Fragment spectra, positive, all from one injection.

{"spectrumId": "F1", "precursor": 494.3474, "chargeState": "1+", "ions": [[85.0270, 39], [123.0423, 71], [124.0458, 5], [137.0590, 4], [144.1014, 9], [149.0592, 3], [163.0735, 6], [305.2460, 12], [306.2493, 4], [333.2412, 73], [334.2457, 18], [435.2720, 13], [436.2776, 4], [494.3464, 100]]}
[M+H]+ of CAR 21:4;O2, C28H47NO6 (rule-based lipid annotation). Eluted at 328 s.
Fragment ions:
494.3464 = C28H48NO6+ precursor
435.2720 = C25H39O6+ loss of C3H9N
333.2412 = C21H33O3+ loss of C7H15NO3
305.2460 = C20H33O2+ loss of C8H15NO4
163.0735 = C10H11O2+
149.0592 = C9H9O2+
144.1014 = C7H14NO2+
137.0590 = C8H9O2+
123.0423 = C7H7O2+
85.0270 = C4H5O2+

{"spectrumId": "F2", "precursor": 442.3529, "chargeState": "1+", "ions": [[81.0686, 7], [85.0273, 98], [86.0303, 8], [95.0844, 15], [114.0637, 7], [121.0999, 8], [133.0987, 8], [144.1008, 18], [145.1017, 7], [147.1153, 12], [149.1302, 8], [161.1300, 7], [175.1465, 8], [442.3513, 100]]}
CAR 18:1;O, C25H47NO5, [M+H]+; acylcarnitine by its class-specific fragments. Eluted at 329 s.
Fragment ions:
442.3513 = C25H48NO5+ precursor
175.1465 = C13H19+
161.1300 = C12H17+
149.1302 = C11H17+
147.1153 = C11H15+
144.1008 = C7H14NO2+
133.0987 = C10H13+
121.0999 = C9H13+
95.0844 = C7H11+
85.0273 = C4H5O2+
81.0686 = C6H9+

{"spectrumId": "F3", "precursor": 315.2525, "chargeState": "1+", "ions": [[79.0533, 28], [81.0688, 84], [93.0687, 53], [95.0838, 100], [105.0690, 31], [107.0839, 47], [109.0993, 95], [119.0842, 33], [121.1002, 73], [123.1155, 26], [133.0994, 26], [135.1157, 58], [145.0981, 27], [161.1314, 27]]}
The ion is C18H35O4+. This ion alone may not settle the call. Eluted at 332 s.
Fragment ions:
161.1314 = C12H17+ loss of C6H18O4
145.0981 = C11H13+ loss of C7H22O4
135.1157 = C10H15+ loss of C8H20O4
133.0994 = C10H13+ loss of C8H22O4
123.1155 = C9H15+ loss of C9H20O4
121.1002 = C9H13+ loss of C9H22O4
119.0842 = C9H11+ loss of C9H24O4
109.0993 = C8H13+
107.0839 = C8H11+
105.0690 = C8H9+
95.0838 = C7H11+
93.0687 = C7H9+
81.0688 = C6H9+
79.0533 = C6H7+

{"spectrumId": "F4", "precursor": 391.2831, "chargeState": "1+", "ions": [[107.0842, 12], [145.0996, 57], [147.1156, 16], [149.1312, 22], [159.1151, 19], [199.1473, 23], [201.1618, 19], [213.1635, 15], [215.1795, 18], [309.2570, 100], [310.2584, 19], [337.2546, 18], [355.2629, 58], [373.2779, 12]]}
[M+H]+, C24H38O4, CC(CCC(=O)O)C1CCC2C3CCC4CC(O)CCC4(C)C3CC(=O)C12C, 12-Ketolithocholic acid [level 2]. Eluted at 337 s.
Fragment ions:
355.2629 = C24H35O2+ loss of 2 H2O
309.2570 = C23H33+ loss of CH6O4
213.1635 = C16H21+ loss of C8H18O4
201.1618 = C15H21+ loss of C9H18O4
199.1473 = C15H19+ loss of C9H20O4
159.1151 = C12H15+
149.1312 = C11H17+
147.1156 = C11H15+
145.0996 = C11H13+
107.0842 = C8H11+

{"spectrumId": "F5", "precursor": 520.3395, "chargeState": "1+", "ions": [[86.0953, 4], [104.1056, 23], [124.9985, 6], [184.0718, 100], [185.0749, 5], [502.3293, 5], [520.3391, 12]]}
lysophosphatidylcholine; LPC 18:2; C26H50NO7P; [M+H]+. The chain is known only by its carbons and double bonds. Eluted at 378 s.
Fragment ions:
520.3391 = C26H51NO7P+ precursor
124.9985 = C2H6O4P+
104.1056 = C5H14NO+
86.0953 = C5H12N+

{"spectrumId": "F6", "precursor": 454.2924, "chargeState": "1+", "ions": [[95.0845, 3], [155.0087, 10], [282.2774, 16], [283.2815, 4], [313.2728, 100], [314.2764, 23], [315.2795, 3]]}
lysophosphatidylethanolamine; LPE 16:0; C21H44NO7P; [M+H]+. Branching and the place of the chain on the backbone are not determined. Eluted at 383 s.
Fragment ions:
313.2728 = C19H37O3+ loss of C2H8NO4P
282.2774 = C18H36NO+ loss of C3H9O6P
155.0087 = C3H8O5P+

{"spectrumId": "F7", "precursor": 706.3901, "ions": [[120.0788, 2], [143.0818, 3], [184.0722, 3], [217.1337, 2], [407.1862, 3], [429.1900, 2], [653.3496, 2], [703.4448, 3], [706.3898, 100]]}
Unknown. Eluted at 385 s.

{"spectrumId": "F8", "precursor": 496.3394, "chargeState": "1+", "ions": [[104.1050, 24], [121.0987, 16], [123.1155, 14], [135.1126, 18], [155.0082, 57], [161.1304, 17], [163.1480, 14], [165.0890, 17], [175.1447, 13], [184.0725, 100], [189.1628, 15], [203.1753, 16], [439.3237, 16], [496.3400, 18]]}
[M+H]+ of LPC 16:0, C24H50NO7P (rule-based lipid annotation). The spectrum gives chain length, not branching or attachment site. Eluted at 394 s.
Fragment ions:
496.3400 = C24H51NO7P+ precursor
203.1753 = C15H23+
189.1628 = C14H21+
175.1447 = C13H19+
165.0890 = C10H13O2+
163.1480 = C12H19+
161.1304 = C12H17+
155.0082 = C3H8O5P+
123.1155 = C9H15+
121.0987 = C9H13+
104.1050 = C5H14NO+

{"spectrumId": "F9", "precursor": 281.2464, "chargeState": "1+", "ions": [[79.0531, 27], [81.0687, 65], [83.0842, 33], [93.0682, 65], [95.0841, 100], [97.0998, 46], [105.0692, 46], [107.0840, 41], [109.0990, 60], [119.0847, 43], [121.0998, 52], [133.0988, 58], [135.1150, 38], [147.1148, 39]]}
The ion is C18H33O2+. Eluted at 394 s.
Fragment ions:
147.1148 = C11H15+ loss of C7H18O2
135.1150 = C10H15+ loss of C8H18O2
133.0988 = C10H13+ loss of C8H20O2
121.0998 = C9H13+ loss of C9H20O2
119.0847 = C9H11+ loss of C9H22O2
109.0990 = C8H13+ loss of C10H20O2
107.0840 = C8H11+ loss of C10H22O2
105.0692 = C8H9+ loss of C10H24O2
97.0998 = C7H13+ loss of C11H20O2
95.0841 = C7H11+ loss of C11H22O2
93.0682 = C7H9+ loss of C11H24O2
83.0842 = C6H11+ loss of C12H22O2
81.0687 = C6H9+
79.0531 = C6H7+

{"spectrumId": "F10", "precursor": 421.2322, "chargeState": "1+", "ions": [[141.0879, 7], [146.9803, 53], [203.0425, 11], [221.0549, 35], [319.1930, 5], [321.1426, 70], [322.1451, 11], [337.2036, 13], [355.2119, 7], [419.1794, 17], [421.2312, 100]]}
C18H39NaO7P+; most likely C18H39O7P as [M+Na]+. No structure assigned. Eluted at 400 s.
Candidates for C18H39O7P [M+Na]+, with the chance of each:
0.17 Tri(butoxyethyl)phosphate, CCCCOCCOP(=O)(OCCOCCCC)OCCOCCCC
0.83 something else
Fragment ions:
421.2312 = C18H39NaO7P+ precursor
321.1426 = C12H27NaO6P+ loss of C6H12O
146.9803 = C2H5NaO4P+

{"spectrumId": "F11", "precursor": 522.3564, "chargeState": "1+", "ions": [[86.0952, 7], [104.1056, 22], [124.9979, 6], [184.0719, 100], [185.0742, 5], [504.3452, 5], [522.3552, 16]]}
lysophosphatidylcholine; LPC 18:1; C26H52NO7P; [M+H]+. Double-bond position and branching are not determined. Eluted at 401 s.
Fragment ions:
522.3552 = C26H53NO7P+ precursor
124.9979 = C2H6O4P+
104.1056 = C5H14NO+
86.0952 = C5H12N+

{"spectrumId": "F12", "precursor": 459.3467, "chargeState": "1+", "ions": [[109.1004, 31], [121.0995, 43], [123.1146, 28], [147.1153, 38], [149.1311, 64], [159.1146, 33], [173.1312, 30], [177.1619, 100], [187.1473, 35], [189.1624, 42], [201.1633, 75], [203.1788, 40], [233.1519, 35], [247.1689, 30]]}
C29H47O4+; most likely C29H46O4 as [M+H]+. No structure assigned. Eluted at 404 s.
Fragment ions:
247.1689 = C16H23O2+
233.1519 = C15H21O2+
203.1788 = C15H23+
201.1633 = C15H21+
189.1624 = C14H21+
187.1473 = C14H19+
177.1619 = C13H21+
173.1312 = C13H17+
159.1146 = C12H15+
149.1311 = C11H17+
147.1153 = C11H15+
123.1146 = C9H15+
121.0995 = C9H13+
109.1004 = C8H13+

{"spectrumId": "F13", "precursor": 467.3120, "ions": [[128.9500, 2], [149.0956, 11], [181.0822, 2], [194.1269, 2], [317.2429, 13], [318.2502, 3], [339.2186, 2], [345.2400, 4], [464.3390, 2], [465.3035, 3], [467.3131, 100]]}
Unknown. Eluted at 420 s.

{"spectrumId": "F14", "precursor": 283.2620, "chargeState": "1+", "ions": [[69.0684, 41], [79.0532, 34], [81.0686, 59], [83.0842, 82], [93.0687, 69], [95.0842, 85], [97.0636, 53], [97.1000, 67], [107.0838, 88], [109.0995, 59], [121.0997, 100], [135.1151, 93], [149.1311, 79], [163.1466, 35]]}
The ion is C18H35O2+. Eluted at 422 s.
Fragment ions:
149.1311 = C11H17+ loss of C7H18O2
135.1151 = C10H15+ loss of C8H20O2
121.0997 = C9H13+ loss of C9H22O2
109.0995 = C8H13+ loss of C10H22O2
107.0838 = C8H11+ loss of C10H24O2
97.1000 = C7H13+ loss of C11H22O2
97.0636 = C6H9O+ loss of C12H26O
95.0842 = C7H11+ loss of C11H24O2
93.0687 = C7H9+ loss of C11H26O2
83.0842 = C6H11+
81.0686 = C6H9+
79.0532 = C6H7+
69.0684 = C5H9+

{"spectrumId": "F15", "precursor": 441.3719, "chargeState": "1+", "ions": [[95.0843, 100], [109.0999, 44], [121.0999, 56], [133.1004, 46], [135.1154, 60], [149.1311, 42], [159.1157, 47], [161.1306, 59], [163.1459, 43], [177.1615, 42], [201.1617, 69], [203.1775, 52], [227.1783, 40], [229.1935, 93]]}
[M+H]+ of Soyaspongenol C (C30H48O2); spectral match. CC1(C)C=CC2(C)CCC3(C)C(=CCC4C5(C)CCC(O)C(C)(CO)C5CCC43C)C2C1 Stereochemistry is not determined. Eluted at 427 s.
Fragment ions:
229.1935 = C17H25+
227.1783 = C17H23+
203.1775 = C15H23+
201.1617 = C15H21+
177.1615 = C13H21+
163.1459 = C12H19+
161.1306 = C12H17+
159.1157 = C12H15+
149.1311 = C11H17+
135.1154 = C10H15+
133.1004 = C10H13+
121.0999 = C9H13+
109.0999 = C8H13+
95.0843 = C7H11+

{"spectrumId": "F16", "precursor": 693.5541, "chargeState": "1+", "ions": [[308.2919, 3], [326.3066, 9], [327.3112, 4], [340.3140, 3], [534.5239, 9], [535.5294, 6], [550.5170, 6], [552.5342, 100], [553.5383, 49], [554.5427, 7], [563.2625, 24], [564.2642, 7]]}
[M+H]+ of PE-Cer 35:0;O3, C37H77N2O7P. Eluted at 430 s.
Fragment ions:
550.5170 = C35H68NO3+ loss of C2H10NO4P

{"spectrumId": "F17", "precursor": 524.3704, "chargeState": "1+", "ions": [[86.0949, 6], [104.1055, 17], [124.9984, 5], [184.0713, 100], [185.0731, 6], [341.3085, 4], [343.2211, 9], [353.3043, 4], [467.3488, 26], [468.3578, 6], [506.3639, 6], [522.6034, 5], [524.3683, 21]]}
Fragments are those of a lysophosphatidylcholine. Mass fits LPC 18:0, C26H54NO7P, as [M+H]+. Branching and the place of the chain on the backbone are not determined. Eluted at 433 s.
Fragment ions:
524.3683 = C26H55NO7P+ precursor
467.3488 = C24H52O6P+ loss of C2H3NO
343.2211 = C15H36O6P+ loss of C11H19NO
184.0713 = C5H15NO4P+
124.9984 = C2H6O4P+
104.1055 = C5H14NO+
86.0949 = C5H12N+

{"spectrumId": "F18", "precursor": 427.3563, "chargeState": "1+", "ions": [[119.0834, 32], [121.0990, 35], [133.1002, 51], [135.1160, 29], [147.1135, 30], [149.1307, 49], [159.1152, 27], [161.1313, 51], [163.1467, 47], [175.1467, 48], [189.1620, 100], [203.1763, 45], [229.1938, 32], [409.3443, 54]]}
The ion is C29H47O2+. Eluted at 495 s.
Fragment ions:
409.3443 = C29H45O+ loss of H2O
229.1938 = C17H25+ loss of C12H22O2
203.1763 = C15H23+
189.1620 = C14H21+
175.1467 = C13H19+
163.1467 = C12H19+
161.1313 = C12H17+
159.1152 = C12H15+
149.1307 = C11H17+
135.1160 = C10H15+
133.1002 = C10H13+
121.0990 = C9H13+
119.0834 = C9H11+

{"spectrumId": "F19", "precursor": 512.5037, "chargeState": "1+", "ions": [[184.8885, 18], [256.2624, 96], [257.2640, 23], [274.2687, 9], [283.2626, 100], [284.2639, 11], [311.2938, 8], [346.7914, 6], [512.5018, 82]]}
The ion is C32H66NO3+. Eluted at 533 s.
Fragment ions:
512.5018 = C32H66NO3+ precursor
311.2938 = C20H39O2+
283.2626 = C18H35O2+
274.2687 = C16H36NO2+
256.2624 = C16H34NO+

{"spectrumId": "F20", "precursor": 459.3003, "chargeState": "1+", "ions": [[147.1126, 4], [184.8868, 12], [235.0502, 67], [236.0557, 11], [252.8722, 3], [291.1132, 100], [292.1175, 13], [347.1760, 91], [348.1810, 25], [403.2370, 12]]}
C28H44O3P+; most likely C28H43O3P as [M+H]+. No structure assigned. Likely class: Benzene and substituted derivatives. Eluted at 548 s.
Candidates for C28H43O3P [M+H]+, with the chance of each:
0.49 bis(2,4-ditert-butylphenyl) hydrogen phosphite, CC(C)(C)c1ccc(OP(O)Oc2ccc(C(C)(C)C)cc2C(C)(C)C)c(C(C)(C)C)c1
0.03 bis(3,5-ditert-butylphenyl) hydrogen phosphite, CC(C)(C)c1cc(OP(O)Oc2cc(C(C)(C)C)cc(C(C)(C)C)c2)cc(C(C)(C)C)c1
0.03 bis(3,4-ditert-butylphenyl) hydrogen phosphite, CC(C)(C)c1ccc(OP(O)Oc2ccc(C(C)(C)C)c(C(C)(C)C)c2)cc1C(C)(C)C
0.45 something else
Fragment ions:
403.2370 = C24H36O3P+ loss of C4H8
347.1760 = C20H28O3P+ loss of C8H16
291.1132 = C16H20O3P+ loss of C12H24

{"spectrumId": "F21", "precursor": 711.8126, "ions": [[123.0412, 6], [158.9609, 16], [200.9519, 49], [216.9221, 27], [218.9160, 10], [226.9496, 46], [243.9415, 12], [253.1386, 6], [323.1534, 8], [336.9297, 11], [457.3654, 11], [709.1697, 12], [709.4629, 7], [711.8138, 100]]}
No confident match or formula. Eluted at 618 s.

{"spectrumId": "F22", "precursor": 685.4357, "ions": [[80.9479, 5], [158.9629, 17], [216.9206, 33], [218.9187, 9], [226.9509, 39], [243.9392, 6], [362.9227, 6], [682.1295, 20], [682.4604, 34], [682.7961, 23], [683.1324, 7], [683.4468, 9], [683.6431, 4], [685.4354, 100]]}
No confident match or formula. Eluted at 621 s.

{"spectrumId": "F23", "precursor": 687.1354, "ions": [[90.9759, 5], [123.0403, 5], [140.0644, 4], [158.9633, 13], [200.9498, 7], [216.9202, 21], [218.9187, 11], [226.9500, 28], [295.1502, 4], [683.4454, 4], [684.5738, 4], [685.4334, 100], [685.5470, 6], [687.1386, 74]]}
Not annotated. Eluted at 639 s.

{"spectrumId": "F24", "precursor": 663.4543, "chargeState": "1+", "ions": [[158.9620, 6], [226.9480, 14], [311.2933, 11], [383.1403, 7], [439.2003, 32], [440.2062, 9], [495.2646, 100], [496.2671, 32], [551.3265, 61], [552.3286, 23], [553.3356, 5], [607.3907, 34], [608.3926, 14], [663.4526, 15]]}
Putatively Tris(2,4-di-tert-butylphenyl)phosphate (C42H63O4P, [M+H]+): CC(C)(C)c1ccc(OP(=O)(Oc2ccc(C(C)(C)C)cc2C(C)(C)C)Oc2ccc(C(C)(C)C)cc2C(C)(C)C)c(C(C)(C)C)c1. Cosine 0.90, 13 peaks. Eluted at 655 s.
Fragment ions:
663.4526 = C42H64O4P+ precursor
607.3907 = C38H56O4P+ loss of C4H8
553.3356 = C34H50O4P+ loss of C8H14
551.3265 = C34H48O4P+ loss of C8H16
495.2646 = C30H40O4P+ loss of C12H24
439.2003 = C26H32O4P+
383.1403 = C22H24O4P+

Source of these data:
Sample origin: Mus musculus
Mass spectrometer: maXis
Run details: method: C18 reverse phase, positive ESI, Bruker maXis Impact; sex: male; material: feces; time: day 15; extract: 50% methanol; treatment: Salmonella infection; health: healthy
Data set: SEED - Mouse Fecal Samples
Keywords: mouse, fecal, CMI, SEED
Repository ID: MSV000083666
